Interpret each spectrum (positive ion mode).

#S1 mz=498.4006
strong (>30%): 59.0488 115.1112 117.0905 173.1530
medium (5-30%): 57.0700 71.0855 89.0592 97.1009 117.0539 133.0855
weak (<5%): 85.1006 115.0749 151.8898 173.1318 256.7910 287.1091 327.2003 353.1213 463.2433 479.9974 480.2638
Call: C25H56NO8+; most likely C25H52O8 as [M+NH4]+. No structure assigned. Elutes at 9.5 min.
Peak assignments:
  173.1530 = C10H21O2+
  173.1318 = C13H17+
  133.0855 = C6H13O3+
  117.0905 = C6H13O2+
  117.0539 = C5H9O3+
  115.1112 = C7H15O+
  97.1009 = C7H13+
  89.0592 = C4H9O2+
  71.0855 = C5H11+
  59.0488 = C3H7O+
  57.0700 = C4H9+
Candidates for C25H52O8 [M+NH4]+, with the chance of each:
  CCCCOCC(C)OCC(C)OCC(C)OCC(C)OCC(C)OCC(C)OCC(C)O 36%
  CCCCOC(C)COC(C)COC(C)COC(C)COC(C)COC(C)COC(C)CO 7%
  CCC(C)OCC(C)OCC(C)OCC(C)OCC(C)OCC(C)OCC(C)OCC(C)O 5%
  CC(C)COC(C)COC(C)COC(C)COC(C)COC(C)COC(C)COC(C)CO 4%
  other 48%

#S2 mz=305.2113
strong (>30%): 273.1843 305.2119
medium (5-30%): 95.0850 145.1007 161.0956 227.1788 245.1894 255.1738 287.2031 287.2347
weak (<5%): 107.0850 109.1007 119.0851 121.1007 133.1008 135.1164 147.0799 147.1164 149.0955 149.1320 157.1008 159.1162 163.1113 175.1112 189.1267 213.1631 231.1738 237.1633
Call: Composition C19H29O3+; not identified further. Elutes at 9.7 min.
Peak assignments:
  305.2119 = C19H29O3+ precursor
  273.1843 = C18H25O2+
  255.1738 = C18H23O+
  245.1894 = C17H25O+
  237.1633 = C18H21+
  227.1788 = C17H23+
  175.1112 = C12H15O+
  161.0956 = C11H13O+
  157.1008 = C12H13+
  149.1320 = C11H17+
  149.0955 = C10H13O+
  147.1164 = C11H15+
  145.1007 = C11H13+
  135.1164 = C10H15+
  133.1008 = C10H13+
  121.1007 = C9H13+
  119.0851 = C9H11+
  109.1007 = C8H13+
  107.0850 = C8H11+
  95.0850 = C7H11+

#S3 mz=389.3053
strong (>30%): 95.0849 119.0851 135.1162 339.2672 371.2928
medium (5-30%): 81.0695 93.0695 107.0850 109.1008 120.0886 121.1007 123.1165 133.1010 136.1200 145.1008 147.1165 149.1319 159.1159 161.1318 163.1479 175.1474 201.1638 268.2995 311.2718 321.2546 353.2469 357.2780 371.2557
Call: Composition C25H41O3+; not identified further. Elutes at 9.9 min.
Peak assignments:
  371.2928 = C25H39O2+
  357.2780 = C24H37O2+
  339.2672 = C24H35O+
  311.2718 = C23H35+
  201.1638 = C15H21+
  175.1474 = C13H19+
  163.1479 = C12H19+
  161.1318 = C12H17+
  159.1159 = C12H15+
  149.1319 = C11H17+
  147.1165 = C11H15+
  145.1008 = C11H13+
  135.1162 = C10H15+
  133.1010 = C10H13+
  123.1165 = C9H15+
  121.1007 = C9H13+
  119.0851 = C9H11+
  109.1008 = C8H13+
  107.0850 = C8H11+
  95.0849 = C7H11+
  93.0695 = C7H9+
  81.0695 = C6H9+

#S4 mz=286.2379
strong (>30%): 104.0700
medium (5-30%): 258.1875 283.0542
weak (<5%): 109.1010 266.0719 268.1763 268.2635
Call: Composition C16H32NO3+; not identified further. Elutes at 9.9 min.
Peak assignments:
  104.0700 = C4H10NO2+

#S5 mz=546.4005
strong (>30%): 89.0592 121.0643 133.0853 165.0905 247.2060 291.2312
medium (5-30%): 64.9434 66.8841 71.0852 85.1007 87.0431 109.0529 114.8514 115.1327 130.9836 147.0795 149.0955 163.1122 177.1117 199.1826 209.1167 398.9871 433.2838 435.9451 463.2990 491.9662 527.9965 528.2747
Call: C29H56NO8+; most likely C29H52O8 as [M+NH4]+. No structure assigned. Likely class: Phenol ethers. Elutes at 9.9 min.
Peak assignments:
  291.2312 = C19H31O2+
  209.1167 = C12H17O3+
  165.0905 = C10H13O2+
  149.0955 = C10H13O+
  147.0795 = C10H11O+
  121.0643 = C8H9O+
  87.0431 = C4H7O2+
  85.1007 = C6H13+
  71.0852 = C5H11+
Candidates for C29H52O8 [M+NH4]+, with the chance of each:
  CCCCCCCCCc1ccc(OCCOCCOCCOCCOCCOCCOCCO)cc1 49%
  CCCCCCC(C)(C)c1ccc(OCCOCCOCCOCCOCCOCCOCCO)cc1 6%
  CCC(C)CCC(CC)c1ccc(OCCOCCOCCOCCOCCOCCOCCO)cc1 5%
  CC(C)CCCCCCc1ccc(OCCOCCOCCOCCOCCOCCOCCO)cc1 3%
  other 37%

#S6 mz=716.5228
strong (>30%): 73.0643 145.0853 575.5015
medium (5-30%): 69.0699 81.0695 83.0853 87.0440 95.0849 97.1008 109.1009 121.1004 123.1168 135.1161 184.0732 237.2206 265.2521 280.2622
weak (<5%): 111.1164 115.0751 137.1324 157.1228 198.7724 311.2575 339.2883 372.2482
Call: Composition C39H75NO8P+; not identified further. Elutes at 10.0 min.
Peak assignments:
  575.5015 = C37H67O4+
  311.2575 = C19H35O3+
  280.2622 = C18H34NO+
  265.2521 = C18H33O+
  237.2206 = C16H29O+
  184.0732 = C5H15NO4P+
  145.0853 = C7H13O3+
  137.1324 = C10H17+
  135.1161 = C10H15+
  123.1168 = C9H15+
  121.1004 = C9H13+
  115.0751 = C6H11O2+
  109.1009 = C8H13+
  97.1008 = C7H13+
  95.0849 = C7H11+
  87.0440 = C4H7O2+
  83.0853 = C6H11+
  81.0695 = C6H9+
  73.0643 = C4H9O+
  69.0699 = C5H9+

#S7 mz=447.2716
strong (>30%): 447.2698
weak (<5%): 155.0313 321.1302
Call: Composition C24H40NaO6+; not identified further. Elutes at 10.4 min.
Peak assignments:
  447.2698 = C24H40NaO6+ precursor
  321.1302 = C15H22NaO6+
  155.0313 = C5H8NaO4+

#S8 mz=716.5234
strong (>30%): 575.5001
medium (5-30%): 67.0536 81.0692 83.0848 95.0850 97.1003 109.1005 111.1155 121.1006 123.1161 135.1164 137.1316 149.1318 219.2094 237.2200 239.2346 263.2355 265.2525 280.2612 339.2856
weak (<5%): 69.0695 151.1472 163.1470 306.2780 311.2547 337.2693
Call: Fragments are those of a phosphatidylethanolamine. Mass fits PE 34:2, C39H74NO8P, as [M+H]+. Only the total of carbons and double bonds is known. Elutes at 10.4 min.
Peak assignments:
  575.5001 = C37H67O4+
  306.2780 = C20H36NO+
  263.2355 = C18H31O+
  237.2200 = C16H29O+
  219.2094 = C16H27+
  163.1470 = C12H19+
  149.1318 = C11H17+
  137.1316 = C10H17+
  135.1164 = C10H15+
  123.1161 = C9H15+
  121.1006 = C9H13+
  111.1155 = C8H15+
  109.1005 = C8H13+
  97.1003 = C7H13+
  95.0850 = C7H11+
  83.0848 = C6H11+
  81.0692 = C6H9+
  69.0695 = C5H9+
  67.0536 = C5H7+

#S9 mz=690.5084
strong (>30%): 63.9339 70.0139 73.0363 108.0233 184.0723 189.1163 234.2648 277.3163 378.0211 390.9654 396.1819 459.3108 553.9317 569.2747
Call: phosphatidylcholine; PC 29:1; C37H72NO8P; [M+H]+. Elutes at 11.5 min.
Peak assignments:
  184.0723 = C5H15NO4P+

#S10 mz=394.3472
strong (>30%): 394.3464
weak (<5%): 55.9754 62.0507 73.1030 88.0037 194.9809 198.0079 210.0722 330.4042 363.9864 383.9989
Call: Not annotated. Elutes at 11.9 min.

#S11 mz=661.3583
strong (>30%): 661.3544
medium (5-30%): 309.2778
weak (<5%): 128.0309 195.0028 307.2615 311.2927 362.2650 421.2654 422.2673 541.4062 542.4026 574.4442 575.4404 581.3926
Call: Unassigned. Elutes at 12.0 min.

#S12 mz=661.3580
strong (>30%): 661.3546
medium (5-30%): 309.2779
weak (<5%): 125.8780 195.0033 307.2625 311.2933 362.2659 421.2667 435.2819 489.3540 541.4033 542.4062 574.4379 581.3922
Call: No annotation. Elutes at 12.0 min.

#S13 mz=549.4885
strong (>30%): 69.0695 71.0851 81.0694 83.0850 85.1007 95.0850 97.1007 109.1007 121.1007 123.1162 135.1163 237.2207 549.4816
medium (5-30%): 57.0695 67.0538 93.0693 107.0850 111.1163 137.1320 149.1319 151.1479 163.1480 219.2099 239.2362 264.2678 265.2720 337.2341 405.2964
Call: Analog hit: DG 34:1 | [M+H-H2O]+ | delta -28.0313 | -C2H4. That gives C35H65O4+. The link is tentative. Elutes at 12.7 min.
Peak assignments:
  549.4816 = C35H65O4+ precursor
  239.2362 = C16H31O+
  237.2207 = C16H29O+
  219.2099 = C16H27+
  163.1480 = C12H19+
  151.1479 = C11H19+
  149.1319 = C11H17+
  137.1320 = C10H17+
  135.1163 = C10H15+
  123.1162 = C9H15+
  121.1007 = C9H13+
  111.1163 = C8H15+
  109.1007 = C8H13+
  107.0850 = C8H11+
  97.1007 = C7H13+
  95.0850 = C7H11+
  93.0693 = C7H9+
  85.1007 = C6H13+
  83.0850 = C6H11+
  81.0694 = C6H9+
  71.0851 = C5H11+
  69.0695 = C5H9+
  67.0538 = C5H7+
  57.0695 = C4H9+

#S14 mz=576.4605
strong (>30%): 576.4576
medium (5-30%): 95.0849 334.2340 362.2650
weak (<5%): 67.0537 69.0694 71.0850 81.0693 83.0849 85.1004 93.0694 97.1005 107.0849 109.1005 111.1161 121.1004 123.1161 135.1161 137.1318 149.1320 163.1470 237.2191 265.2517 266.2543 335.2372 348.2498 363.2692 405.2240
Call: C33H63NNaO5+; most likely C33H63NO5 as [M+Na]+. No structure assigned. Elutes at 13.2 min.
Peak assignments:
  576.4576 = C33H63NNaO5+ precursor
  362.2650 = C20H37NNaO3+
  348.2498 = C19H35NNaO3+
  334.2340 = C18H33NNaO3+
  265.2517 = C18H33O+
  163.1470 = C12H19+
  149.1320 = C11H17+
  137.1318 = C10H17+
  135.1161 = C10H15+
  123.1161 = C9H15+
  121.1004 = C9H13+
  111.1161 = C8H15+
  109.1005 = C8H13+
  107.0849 = C8H11+
  97.1005 = C7H13+
  95.0849 = C7H11+
  93.0694 = C7H9+
  85.1004 = C6H13+
  83.0849 = C6H11+
  81.0693 = C6H9+
  71.0850 = C5H11+
  69.0694 = C5H9+
  67.0537 = C5H7+
Candidates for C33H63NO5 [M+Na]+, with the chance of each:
  NAGly 15:0/16:0, CCCCCCCCCCCCCCC(=O)OC(CCCCCCCC)CCCCCCC(=O)NCC(=O)O 19%
  Topostin B-553, CCCCCCCCCCCCCC(CC(=O)NCC(=O)O)OC(=O)CCCCCCCCCCCC(C)C 6%
  CC(C)CCCCCCCCCCCC(=O)OC(CCCCCCCCCCC(C)C)CC(=O)NCC(=O)O 3%
  other 72%

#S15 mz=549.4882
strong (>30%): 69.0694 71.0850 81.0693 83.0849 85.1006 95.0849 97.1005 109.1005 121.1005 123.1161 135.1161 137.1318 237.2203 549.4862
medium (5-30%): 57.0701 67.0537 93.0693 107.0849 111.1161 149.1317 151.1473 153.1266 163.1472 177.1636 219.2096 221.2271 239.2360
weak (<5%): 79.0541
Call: Composition C35H65O4+; not identified further. Elutes at 13.5 min.
Peak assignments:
  549.4862 = C35H65O4+ precursor
  239.2360 = C16H31O+
  237.2203 = C16H29O+
  219.2096 = C16H27+
  177.1636 = C13H21+
  163.1472 = C12H19+
  153.1266 = C10H17O+
  151.1473 = C11H19+
  149.1317 = C11H17+
  137.1318 = C10H17+
  135.1161 = C10H15+
  123.1161 = C9H15+
  121.1005 = C9H13+
  111.1161 = C8H15+
  109.1005 = C8H13+
  107.0849 = C8H11+
  97.1005 = C7H13+
  95.0849 = C7H11+
  93.0693 = C7H9+
  85.1006 = C6H13+
  83.0849 = C6H11+
  81.0693 = C6H9+
  79.0541 = C6H7+
  71.0850 = C5H11+
  69.0694 = C5H9+
  67.0537 = C5H7+
  57.0701 = C4H9+

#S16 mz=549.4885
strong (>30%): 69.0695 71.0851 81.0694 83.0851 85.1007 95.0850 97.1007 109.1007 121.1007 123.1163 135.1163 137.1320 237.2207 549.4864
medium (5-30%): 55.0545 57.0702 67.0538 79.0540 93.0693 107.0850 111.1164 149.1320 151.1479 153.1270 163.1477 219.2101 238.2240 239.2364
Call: Composition C35H65O4+; not identified further. Elutes at 13.9 min.
Peak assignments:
  549.4864 = C35H65O4+ precursor
  239.2364 = C16H31O+
  237.2207 = C16H29O+
  219.2101 = C16H27+
  163.1477 = C12H19+
  153.1270 = C10H17O+
  151.1479 = C11H19+
  149.1320 = C11H17+
  137.1320 = C10H17+
  135.1163 = C10H15+
  123.1163 = C9H15+
  121.1007 = C9H13+
  111.1164 = C8H15+
  109.1007 = C8H13+
  107.0850 = C8H11+
  97.1007 = C7H13+
  95.0850 = C7H11+
  93.0693 = C7H9+
  85.1007 = C6H13+
  83.0851 = C6H11+
  81.0694 = C6H9+
  79.0540 = C6H7+
  71.0851 = C5H11+
  69.0695 = C5H9+
  67.0538 = C5H7+
  57.0702 = C4H9+
  55.0545 = C4H7+

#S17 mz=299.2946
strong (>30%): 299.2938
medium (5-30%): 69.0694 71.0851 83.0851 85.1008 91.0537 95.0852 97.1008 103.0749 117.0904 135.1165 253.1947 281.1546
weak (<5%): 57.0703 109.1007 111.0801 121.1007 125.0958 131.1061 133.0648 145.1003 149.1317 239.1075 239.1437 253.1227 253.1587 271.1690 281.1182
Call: C19H39O2+; most likely C19H38O2 as [M+H]+. No structure assigned. Elutes at 15.2 min.
Peak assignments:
  299.2938 = C19H39O2+ precursor
  149.1317 = C11H17+
  135.1165 = C10H15+
  131.1061 = C7H15O2+
  125.0958 = C8H13O+
  121.1007 = C9H13+
  117.0904 = C6H13O2+
  111.0801 = C7H11O+
  109.1007 = C8H13+
  103.0749 = C5H11O2+
  97.1008 = C7H13+
  95.0852 = C7H11+
  85.1008 = C6H13+
  83.0851 = C6H11+
  71.0851 = C5H11+
  69.0694 = C5H9+
  57.0703 = C4H9+
Candidates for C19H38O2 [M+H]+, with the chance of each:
  Methyl stearate, CCCCCCCCCCCCCCCCCC(=O)OC 26%
  other 74%

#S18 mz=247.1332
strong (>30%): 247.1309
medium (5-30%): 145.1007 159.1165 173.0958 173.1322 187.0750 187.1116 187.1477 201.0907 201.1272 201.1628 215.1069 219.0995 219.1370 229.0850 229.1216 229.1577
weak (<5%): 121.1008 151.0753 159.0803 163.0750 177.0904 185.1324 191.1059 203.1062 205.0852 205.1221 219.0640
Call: Composition C15H19O3+; not identified further. Elutes at 15.7 min.
Peak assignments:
  247.1309 = C15H19O3+ precursor
  229.1216 = C15H17O2+
  219.1370 = C14H19O2+
  205.1221 = C13H17O2+
  205.0852 = C12H13O3+
  203.1062 = C13H15O2+
  201.1272 = C14H17O+
  201.0907 = C13H13O2+
  191.1059 = C12H15O2+
  187.1116 = C13H15O+
  187.0750 = C12H11O2+
  185.1324 = C14H17+
  177.0904 = C11H13O2+
  173.1322 = C13H17+
  173.0958 = C12H13O+
  163.0750 = C10H11O2+
  159.1165 = C12H15+
  159.0803 = C11H11O+
  151.0753 = C9H11O2+
  145.1007 = C11H13+
  121.1008 = C9H13+

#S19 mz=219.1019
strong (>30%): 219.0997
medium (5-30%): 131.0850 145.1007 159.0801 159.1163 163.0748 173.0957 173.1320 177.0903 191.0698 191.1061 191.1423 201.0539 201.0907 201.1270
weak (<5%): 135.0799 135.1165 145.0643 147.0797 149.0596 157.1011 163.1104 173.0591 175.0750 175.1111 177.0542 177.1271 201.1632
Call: Composition C13H15O3+; not identified further. Elutes at 15.9 min.
Peak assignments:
  219.0997 = C13H15O3+ precursor
  201.0907 = C13H13O2+
  191.1061 = C12H15O2+
  191.0698 = C11H11O3+
  177.0903 = C11H13O2+
  177.0542 = C10H9O3+
  175.1111 = C12H15O+
  175.0750 = C11H11O2+
  173.0957 = C12H13O+
  173.0591 = C11H9O2+
  163.1104 = C11H15O+
  163.0748 = C10H11O2+
  159.0801 = C11H11O+
  157.1011 = C12H13+
  149.0596 = C9H9O2+
  147.0797 = C10H11O+
  145.1007 = C11H13+
  145.0643 = C10H9O+
  135.1165 = C10H15+
  135.0799 = C9H11O+
  131.0850 = C10H11+

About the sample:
Source given for the study: environmental samples
Mass spectrometer: LTQ Orbitrap Elite
Run details: extract: PPL solid-phase extraction; method: LC-MS/MS positive mode, LTQ Orbitrap Elite; latitude and longitude as deposited: 32.55 N, 117.08 W; material: seawater or river water; site: Tijuana River; setting: river water (Tijuana River)
Data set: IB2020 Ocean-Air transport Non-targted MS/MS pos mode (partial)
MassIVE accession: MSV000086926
